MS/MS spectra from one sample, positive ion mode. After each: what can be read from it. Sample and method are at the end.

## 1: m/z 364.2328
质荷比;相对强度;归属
85.0285;166;C4H5O2+
93.0701;111;C7H9+
95.0490;112;C6H7O+
95.0856;247;C7H11+
97.0649;999;C6H9O+
99.0441;735;C5H7O2+
101.0598;646;C5H9O2+
109.0651;279;C7H9O+
109.1014;115;C8H13+
111.0440;186;C6H7O2+
111.0804;248;C7H11O+
113.0596;811;C6H9O2+
115.0754;426;C6H11O2+
123.0805;507;
125.0598;106;C7H9O2+
137.0963;196;C9H13O+
141.0911;109;C8H13O2+
145.0498;154;C6H9O4+
157.0862;200;C8H13O3+
169.0861;152;C9H13O3+
304.9001;569;
322.9105;646;
Interpretation: Likely formula C17H30O7 ([M+NH4]+, ion C17H34NO7+). tR 261 s.

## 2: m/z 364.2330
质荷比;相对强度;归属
83.0493;112;C5H7O+
85.0284;160;C4H5O2+
95.0854;209;C7H11+
97.0648;999;C6H9O+
99.0440;774;C5H7O2+
99.0804;167;C6H11O+
100.1116;215;
101.0598;561;C5H9O2+
109.0649;141;C7H9O+
111.0440;150;C6H7O2+
111.0805;256;C7H11O+
113.0597;551;C6H9O2+
115.0753;309;C6H11O2+
123.0804;345;
141.0906;129;C8H13O2+
145.0492;221;C6H9O4+
157.0862;210;C8H13O3+
169.0858;149;C9H13O3+
304.8988;596;
322.9109;773;
323.1461;143;
364.2297;170;precursor
Interpretation: Composition C17H34NO7+; not identified further. tR 303 s.

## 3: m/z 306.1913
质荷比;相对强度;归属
79.0545;66;C6H7+
81.0700;71;C6H9+
85.0648;59;C5H9O+
93.0698;70;C7H9+
95.0493;50;C6H7O+
95.0855;133;C7H11+
97.0647;527;C6H9O+
99.0439;213;C5H7O2+
99.0805;72;C6H11O+
101.0597;257;C5H9O2+
109.0648;96;C7H9O+
111.0804;231;C7H11O+
113.0595;999;C6H9O2+
115.0754;93;C6H11O2+
121.1010;66;C9H13+
123.0803;213;
127.0753;50;C7H11O2+
131.0704;113;C6H11O3+
137.0958;51;C9H13O+
169.0859;77;
179.1065;64;C11H15O2+
265.1047;91;
Interpretation: Likely formula C14H24O6 ([M+NH4]+, ion C14H28NO6+). tR 265 s.

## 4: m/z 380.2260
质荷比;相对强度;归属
79.0546;119;C6H7+
83.0492;121;C5H7O+
85.0284;118;C4H5O2+
85.0649;180;C5H9O+
93.0699;152;C7H9+
95.0857;210;C7H11+
97.0648;999;C6H9O+
99.0441;705;C5H7O2+
99.0805;133;C6H11O+
101.0597;518;C5H9O2+
104.9921;224;
109.0646;129;C7H9O+
111.0805;382;C7H11O+
113.0596;463;C6H9O2+
115.0753;233;C6H11O2+
121.1011;104;C9H13+
123.0803;333;
131.0703;136;C6H11O3+
137.0958;162;C9H13O+
139.0749;116;C8H11O2+
209.0785;93;
230.0766;150;
Interpretation: Likely formula C17H30O8 ([M+NH4]+, ion C17H34NO8+). tR 270 s.

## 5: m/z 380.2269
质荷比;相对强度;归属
79.0546;90;C6H7+
81.0701;73;C6H9+
83.0493;108;C5H7O+
85.0649;85;C5H9O+
91.8712;73;
93.0700;128;C7H9+
95.0492;121;C6H7O+
95.0856;201;C7H11+
97.0648;999;C6H9O+
99.0441;953;C5H7O2+
101.0598;191;C5H9O2+
104.9924;140;
109.1008;72;C8H13+
111.0804;306;C7H11O+
113.0598;327;C6H9O2+
115.0756;211;C6H11O2+
121.1011;82;C9H13+
123.0806;251;
131.0703;200;C6H11O3+
139.0753;80;C8H11O2+
157.0862;142;C8H13O3+
230.0765;125;
Interpretation: Likely formula C17H30O8 ([M+NH4]+, ion C17H34NO8+). tR 258 s.

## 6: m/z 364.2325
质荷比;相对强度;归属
85.0285;165;C4H5O2+
95.0490;107;C6H7O+
95.0855;163;C7H11+
97.0648;999;C6H9O+
99.0440;727;C5H7O2+
99.0803;136;C6H11O+
101.0596;528;C5H9O2+
109.0647;153;C7H9O+
111.0440;158;C6H7O2+
111.0804;271;C7H11O+
113.0596;660;C6H9O2+
115.0753;351;C6H11O2+
123.0803;489;
137.0960;125;C9H13O+
141.0911;114;C8H13O2+
145.0498;156;C6H9O4+
157.0862;191;C8H13O3+
169.0858;169;C9H13O3+
304.9000;450;
322.9098;667;
323.1473;132;
364.2328;118;precursor
Interpretation: Likely formula C17H30O7 ([M+NH4]+, ion C17H34NO7+). tR 266 s.

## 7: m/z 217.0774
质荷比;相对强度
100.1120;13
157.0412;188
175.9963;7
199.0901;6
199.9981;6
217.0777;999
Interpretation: Unassigned. tR 310 s.

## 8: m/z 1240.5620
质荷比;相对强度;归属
87.0442;60;C4H7O2+
100.0989;24;
116.0849;36;
155.0702;999;C8H11O3+
173.0805;85;C8H13O4+
241.1069;192;C12H17O5+
252.7792;31;
259.1171;122;C12H19O6+
301.3311;32;
327.1434;78;C16H23O7+
345.1551;121;C16H25O8+
431.1929;51;C20H31O10+
490.2728;36;
771.7115;39;
Interpretation: Likely formula C56H86O29 ([M+NH4]+, ion C56H90NO29+). tR 276 s.
Candidates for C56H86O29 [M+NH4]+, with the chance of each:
CC(O)CC(=O)OC(C)CC(=O)OC(C)CC(=O)OC(C)CC(=O)OC(C)CC(=O)OC(C)CC(=O)OC(C)CC(=O)OC(C)CC(=O)OC(C)CC(=O)OC(C)CC(=O)OC(C)CC(=O)OC(C)CC(=O)OC(C)CC(=O)OC(C)CC(=O)O (in silico) (0.21)
none of these (0.79)

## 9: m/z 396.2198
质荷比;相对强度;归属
79.0543;174;C6H7+
81.0701;100;C6H9+
83.0493;125;C5H7O+
85.0286;69;C4H5O2+
85.0649;167;C5H9O+
87.0441;178;C4H7O2+
91.0543;68;C7H7+
95.0492;242;C6H7O+
95.0855;187;C7H11+
97.0648;999;C6H9O+
99.0439;829;C5H7O2+
100.1118;343;C6H14N+
101.0598;272;C5H9O2+
109.0649;98;C7H9O+
111.0805;257;C7H11O+
113.0598;583;C6H9O2+
115.0754;180;C6H11O2+
118.0863;404;C5H12NO2+
123.0803;196;
131.0701;134;C6H11O3+
157.0857;100;C8H13O3+
354.8929;86;
Interpretation: C21H34NO4S+ fits the precursor and fragments; [M+H]+ of C21H33NO4S. Structure not assigned. tR 279 s.

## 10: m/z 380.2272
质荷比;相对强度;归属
79.0544;138;C6H7+
83.0492;113;C5H7O+
85.0286;81;C4H5O2+
85.0651;76;C5H9O+
93.0700;114;C7H9+
95.0492;146;C6H7O+
95.0854;229;C7H11+
97.0648;999;C6H9O+
99.0441;760;C5H7O2+
99.0805;133;C6H11O+
101.0598;372;C5H9O2+
104.9926;195;
111.0804;371;C7H11O+
113.0597;530;C6H9O2+
115.0752;223;C6H11O2+
123.0805;285;
131.0703;91;C6H11O3+
141.0911;109;C8H13O2+
157.0856;76;C8H13O3+
209.0783;139;
230.0773;102;
339.1422;110;
Interpretation: Likely formula C17H30O8 ([M+NH4]+, ion C17H34NO8+). tR 277 s.

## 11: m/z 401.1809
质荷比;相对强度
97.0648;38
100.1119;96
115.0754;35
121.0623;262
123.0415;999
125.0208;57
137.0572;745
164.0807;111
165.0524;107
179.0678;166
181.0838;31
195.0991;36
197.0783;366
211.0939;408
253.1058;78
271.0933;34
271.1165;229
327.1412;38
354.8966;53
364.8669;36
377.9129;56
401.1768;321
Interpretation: Unassigned. tR 284 s.

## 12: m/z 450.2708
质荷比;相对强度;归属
79.0544;126;C6H7+
81.0700;145;C6H9+
83.0857;195;C6H11+
88.0755;126;
95.0855;258;C7H11+
97.0648;999;C6H9O+
99.0440;874;C5H7O2+
99.0805;193;C6H11O+
100.1119;595;
101.0597;382;C5H9O2+
109.0649;256;C7H9O+
111.0803;353;C7H11O+
113.0597;492;C6H9O2+
115.0753;327;C6H11O2+
123.0803;572;
127.0753;138;C7H11O2+
137.0960;184;C9H13O+
157.0859;190;C8H13O3+
169.0860;176;C9H13O3+
413.8829;167;
414.8651;270;
431.8910;416;
Interpretation: Composition C21H40NO9+; not identified further. tR 295 s.

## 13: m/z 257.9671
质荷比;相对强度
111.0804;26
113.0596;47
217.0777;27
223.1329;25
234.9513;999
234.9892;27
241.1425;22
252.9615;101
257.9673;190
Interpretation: No annotation. tR 272 s.

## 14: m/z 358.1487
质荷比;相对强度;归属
95.0855;31;
97.0647;53;C6H9O+
99.0439;26;
100.1120;256;C6H14N+
103.0388;27;
109.0647;39;
111.0441;37;
111.0803;36;
113.0597;58;C6H9O2+
123.0801;57;
125.0594;34;
128.0316;89;C3H7NNaO3+
137.0958;24;
169.0855;31;
173.0424;91;C5H10NaO5+
208.0942;387;C9H15NNaO3+
226.1049;999;C9H17NNaO4+
260.0740;91;C8H15NNaO7+ loss of C6H10O
316.8994;77;
323.1864;29;
334.9108;160;
358.1471;945;precursor
Interpretation: Likely formula C14H25NO8 ([M+Na]+, ion C14H25NNaO8+). tR 284 s.

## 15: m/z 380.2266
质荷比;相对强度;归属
79.0544;81;C6H7+
83.0856;69;C6H11+
85.0284;90;C4H5O2+
85.0648;155;C5H9O+
93.0699;206;C7H9+
95.0492;176;C6H7O+
95.0857;203;C7H11+
97.0648;999;C6H9O+
99.0440;901;C5H7O2+
101.0596;451;C5H9O2+
104.9922;177;
109.0646;85;C7H9O+
109.1011;108;C8H13+
111.0804;573;C7H11O+
113.0596;638;C6H9O2+
115.0751;158;C6H11O2+
121.1011;83;C9H13+
123.0802;421;
125.0601;97;C7H9O2+
131.0703;210;C6H11O3+
137.0963;89;C9H13O+
230.0758;134;
Interpretation: Likely formula C17H30O8 ([M+NH4]+, ion C17H34NO8+). tR 263 s.

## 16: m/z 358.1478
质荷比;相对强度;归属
95.0857;21;
97.0645;31;
109.0646;21;
111.0437;21;
113.0596;30;
123.0805;33;
128.0317;80;C3H7NNaO3+
169.0853;20;
173.0419;92;C5H10NaO5+
208.0943;379;C9H15NNaO3+
226.1049;999;C9H17NNaO4+
260.0734;107;C8H15NNaO7+ loss of C6H10O
305.1744;25;
316.9014;76;
323.1871;20;
334.9107;158;
358.1474;911;precursor
Interpretation: Likely formula C14H25NO8 ([M+Na]+, ion C14H25NNaO8+). tR 262 s.
Candidates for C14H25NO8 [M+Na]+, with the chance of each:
CCCCCC(=O)NC(COC1OCC(O)C(O)C1O)C(=O)O (in silico) (0.10)
none of these (0.90)

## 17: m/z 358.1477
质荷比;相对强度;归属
95.0854;37;
97.0647;76;C6H9O+
99.0441;44;C5H7O2+
100.1120;371;C6H14N+
107.0856;32;
109.0650;33;
109.1010;42;C8H13+
111.0439;32;
111.0805;44;C7H11O+
113.0597;55;C6H9O2+
123.0805;105;
125.0596;33;
128.0317;103;C3H7NNaO3+
137.0960;39;
169.0865;45;C9H13O3+
173.0416;85;C5H10NaO5+
208.0942;396;C9H15NNaO3+
226.1049;999;C9H17NNaO4+
260.0737;93;C8H15NNaO7+ loss of C6H10O
316.9003;85;
334.9109;168;
358.1474;879;precursor
Interpretation: Likely formula C14H25NO8 ([M+Na]+, ion C14H25NNaO8+). tR 296 s.

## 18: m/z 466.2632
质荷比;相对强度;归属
93.0699;125;C7H9+
95.0491;122;C6H7O+
95.0855;253;C7H11+
97.0648;999;C6H9O+
99.0440;700;C5H7O2+
99.0804;142;C6H11O+
100.1119;239;
101.0597;399;C5H9O2+
104.9922;146;
109.0646;283;C7H9O+
111.0439;126;C6H7O2+
111.0803;256;C7H11O+
113.0596;483;C6H9O2+
115.0755;336;C6H11O2+
121.1013;143;C9H13+
123.0802;389;
131.0704;166;C6H11O3+
137.0958;121;C9H13O+
139.0748;131;C8H11O2+
169.0857;168;C9H13O3+
230.0764;134;
425.2364;130;
Interpretation: Composition C21H40NO10+; not identified further. tR 299 s.

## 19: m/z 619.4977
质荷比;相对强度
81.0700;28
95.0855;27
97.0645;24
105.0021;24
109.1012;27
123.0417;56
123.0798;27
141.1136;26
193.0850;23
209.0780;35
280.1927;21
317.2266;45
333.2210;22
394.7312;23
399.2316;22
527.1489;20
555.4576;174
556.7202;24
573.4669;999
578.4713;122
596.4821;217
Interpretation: Unknown. tR 273 s.

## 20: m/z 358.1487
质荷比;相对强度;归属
95.0855;33;
97.0648;42;C6H9O+
99.0440;33;
109.0650;29;
111.0440;31;
113.0596;23;
123.0804;51;
128.0316;92;C3H7NNaO3+
137.0959;23;
173.0417;69;C5H10NaO5+
179.1061;22;
208.0943;360;C9H15NNaO3+
226.1050;999;C9H17NNaO4+
260.0742;100;C8H15NNaO7+ loss of C6H10O
316.8993;75;
317.2256;50;
323.1859;44;
333.2229;52;
334.9108;157;
335.2385;38;
340.2435;34;
358.1474;896;precursor
Interpretation: Likely formula C14H25NO8 ([M+Na]+, ion C14H25NNaO8+). tR 271 s.

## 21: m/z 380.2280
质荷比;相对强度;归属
79.0545;79;C6H7+
83.0493;102;C5H7O+
85.0285;82;C4H5O2+
85.0648;97;C5H9O+
93.0698;121;C7H9+
95.0489;144;C6H7O+
95.0854;213;C7H11+
97.0648;999;C6H9O+
99.0440;639;C5H7O2+
99.0806;86;C6H11O+
101.0596;407;C5H9O2+
104.9925;134;
109.0649;81;C7H9O+
111.0804;378;C7H11O+
113.0596;337;C6H9O2+
115.0753;195;C6H11O2+
123.0417;95;
123.0803;429;
131.0704;141;C6H11O3+
137.0961;93;C9H13O+
209.0786;139;
339.1419;83;
Interpretation: Likely formula C17H30O8 ([M+NH4]+, ion C17H34NO8+). tR 272 s.

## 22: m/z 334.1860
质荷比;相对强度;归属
79.0542;120;C6H7+
81.0700;153;C6H9+
85.0287;111;C4H5O2+
85.0648;106;C5H9O+
95.0855;224;C7H11+
97.0648;999;C6H9O+
99.0439;330;C5H7O2+
101.0596;381;C5H9O2+
109.0647;446;C7H9O+
109.1011;104;C8H13+
111.0439;134;C6H7O2+
111.0804;193;C7H11O+
113.0596;502;C6H9O2+
115.0752;482;C6H11O2+
123.0802;283;
125.0598;117;C7H9O2+
131.0704;141;C6H11O3+
137.0958;102;C9H13O+
139.0751;102;C8H11O2+
169.0858;350;C9H13O3+
242.2480;377;
286.2745;153;
Interpretation: Likely formula C15H24O7 ([M+NH4]+, ion C15H28NO7+). tR 308 s.

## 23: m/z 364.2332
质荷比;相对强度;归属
83.0491;119;C5H7O+
85.0284;134;C4H5O2+
85.0648;133;C5H9O+
93.0699;142;C7H9+
95.0491;128;C6H7O+
95.0854;272;C7H11+
97.0648;999;C6H9O+
99.0440;735;C5H7O2+
99.0803;125;C6H11O+
101.0596;456;C5H9O2+
109.0652;128;C7H9O+
111.0443;125;C6H7O2+
111.0804;356;C7H11O+
113.0596;577;C6H9O2+
115.0754;310;C6H11O2+
123.0803;342;
145.0493;132;C6H9O4+
157.0861;183;C8H13O3+
169.0860;95;C9H13O3+
304.8989;485;
322.9098;555;
364.2350;463;precursor
Interpretation: Likely formula C17H30O7 ([M+NH4]+, ion C17H34NO7+). tR 280 s.

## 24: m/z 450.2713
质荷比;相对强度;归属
88.0757;191;
93.0698;143;C7H9+
95.0494;132;C6H7O+
95.0854;293;C7H11+
97.0648;999;C6H9O+
99.0439;568;C5H7O2+
101.0598;328;C5H9O2+
109.0647;268;C7H9O+
109.1011;138;C8H13+
111.0805;284;C7H11O+
113.0596;496;C6H9O2+
115.0753;411;C6H11O2+
123.0804;559;
125.0599;138;C7H9O2+
137.0960;234;C9H13O+
139.0753;130;C8H11O2+
141.0908;139;C8H13O2+
169.0863;185;C9H13O3+
413.8803;251;
414.8650;522;
431.8908;650;
450.2693;173;precursor
Interpretation: Likely formula C21H36O9 ([M+NH4]+, ion C21H40NO9+). tR 262 s.

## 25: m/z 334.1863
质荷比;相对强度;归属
79.0544;94;C6H7+
81.0700;107;C6H9+
93.0700;75;C7H9+
95.0490;68;C6H7O+
95.0855;219;C7H11+
97.0648;999;C6H9O+
99.0441;188;C5H7O2+
101.0597;467;C5H9O2+
109.0648;288;C7H9O+
111.0440;137;C6H7O2+
111.0804;192;C7H11O+
113.0596;539;C6H9O2+
115.0753;289;C6H11O2+
123.0804;209;
125.0598;74;C7H9O2+
127.0752;61;C7H11O2+
131.0702;236;C6H11O3+
137.0960;97;C9H13O+
149.0598;176;C9H9O2+
169.0858;246;C9H13O3+
171.1017;109;C9H15O3+
334.1835;82;precursor
Interpretation: Likely formula C15H24O7 ([M+NH4]+, ion C15H28NO7+). tR 274 s.

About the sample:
MS platform: Q Exactive
Method: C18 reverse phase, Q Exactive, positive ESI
Run type: blank
Data set: Lab ETNP 2017 and 2018
Keywords: DOM, marine metabolomes
Accession: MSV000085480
